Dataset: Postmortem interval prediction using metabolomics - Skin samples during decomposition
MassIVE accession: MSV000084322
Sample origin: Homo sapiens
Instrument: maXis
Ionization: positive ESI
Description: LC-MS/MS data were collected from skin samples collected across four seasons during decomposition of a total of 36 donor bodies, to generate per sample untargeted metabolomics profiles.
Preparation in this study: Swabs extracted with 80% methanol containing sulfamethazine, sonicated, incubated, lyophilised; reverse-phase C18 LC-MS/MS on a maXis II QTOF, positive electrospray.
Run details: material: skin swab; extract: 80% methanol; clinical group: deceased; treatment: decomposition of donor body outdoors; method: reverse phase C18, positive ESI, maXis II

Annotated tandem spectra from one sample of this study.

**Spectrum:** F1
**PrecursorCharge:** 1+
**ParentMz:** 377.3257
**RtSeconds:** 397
  89.0615[5]
  113.1213[4]
  133.0877[25]
  134.0861[5]
  175.1039[4]
  177.1121[17]
  195.1237[76] "C8H19O5+"
  239.2483[4]
  375.3138[4]
  377.3255[100] "C21H45O5+ (precursor)"
ID: C21H45O5+; most likely C21H44O5 as [M+H]+. No structure assigned. Class: Organooxygen compounds. (p = 0.96).
Structure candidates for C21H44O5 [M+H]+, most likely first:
2-[2-[2-(2-tridecoxyethoxy)ethoxy]ethoxy]ethanol, CCCCCCCCCCCCCOCCOCCOCCOCCO, p=0.38
2-[2-[2-(2-tridecan-6-yloxyethoxy)ethoxy]ethoxy]ethanol, CCCCCCCC(CCCCC)OCCOCCOCCOCCO, p=0.06
2-[2-[2-(2-tridecan-7-yloxyethoxy)ethoxy]ethoxy]ethanol, CCCCCCC(CCCCCC)OCCOCCOCCOCCO, p=0.06
1-[2-[2-[2-(2-pentoxyethoxy)ethoxy]ethoxy]ethoxy]octane, CCCCCCCCOCCOCCOCCOCCOCCCCC, p=0.04
2-[2-[2-(2-tridecan-5-yloxyethoxy)ethoxy]ethoxy]ethanol, CCCCCCCCC(CCCC)OCCOCCOCCOCCO, p=0.04
not listed, p=0.42

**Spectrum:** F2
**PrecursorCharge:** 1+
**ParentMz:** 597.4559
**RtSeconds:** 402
  89.0599[13] "C4H9O2+"
  133.0871[32] "C6H13O3+"
  177.1119[26] "C8H17O4+"
  221.1382[20] "C10H21O5+"
  271.2650[20] "C17H35O2+"
  299.2567[17] "C18H35O3+"
  315.2918[14] "C19H39O3+"
  327.2005[9] "C14H31O8+"
  415.2549[27] "C18H39O10+"
  597.4564[100] "C31H65O10+ (precursor)"
ID: C31H65O10+; most likely C31H64O10 as [M+H]+. No structure assigned. Class: Organooxygen compounds. (p = 0.93).
Structure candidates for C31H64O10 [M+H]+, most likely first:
CCCCCCCCCCCCCOCCOCCOCCOCCOCCOCCOCCOCCOCCO, p=0.16
CC(C)CCCCCCCCCCOCCOCCOCCOCCOCCOCCOCCOCCOCCO, p=0.05
not listed, p=0.79

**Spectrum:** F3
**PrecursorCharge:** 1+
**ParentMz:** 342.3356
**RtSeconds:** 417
  76.0394[5] "C2H6NO2+"
  88.1098[3]
  97.1043[4]
  163.0774[10]
  247.2387[4]
  265.2466[6]
  324.3249[100] "C21H42NO+ loss of H2O"
  325.3291[21]
  340.2859[12]
  342.3373[27] "C21H44NO2+ (precursor)"
ID: C21H44NO2+; most likely C21H43NO2 as [M+H]+. No structure assigned. (p = 0.95)

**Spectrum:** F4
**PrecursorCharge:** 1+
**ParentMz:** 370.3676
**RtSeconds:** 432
  88.1126[18] "C5H14N+"
  182.1153[10]
  265.2141[9]
  295.0978[10]
  350.2962[14]
  352.2246[10]
  352.3591[100] "C23H46NO+ loss of H2O"
  353.3530[18]
  368.3137[15]
  368.3557[21]
ID: Ion formula C23H48NO2+; adduct and structure open. (p = 0.92)

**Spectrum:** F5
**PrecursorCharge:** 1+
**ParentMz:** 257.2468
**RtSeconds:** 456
  85.1023[2] "C6H13+"
  89.0620[2]
  97.1028[2] "C7H13+"
  101.0612[3] "C5H9O2+"
  103.0757[6] "C5H11O2+"
  111.0863[1]
  117.0910[1] "C6H13O2+"
  125.0987[2]
  173.1546[2] "C10H21O2+ loss of C6H12"
  257.2471[100] "C16H33O2+ (precursor)"
ID: Ion formula C16H33O2+; adduct and structure open. Class: Fatty Acyls. (p = 0.99).
Structure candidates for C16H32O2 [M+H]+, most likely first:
Methyl pentadecanoate, CCCCCCCCCCCCCCC(=O)OC, p=0.46
Tetradecyl acetate, CCCCCCCCCCCCCCOC(C)=O, p=0.04
not listed, p=0.50
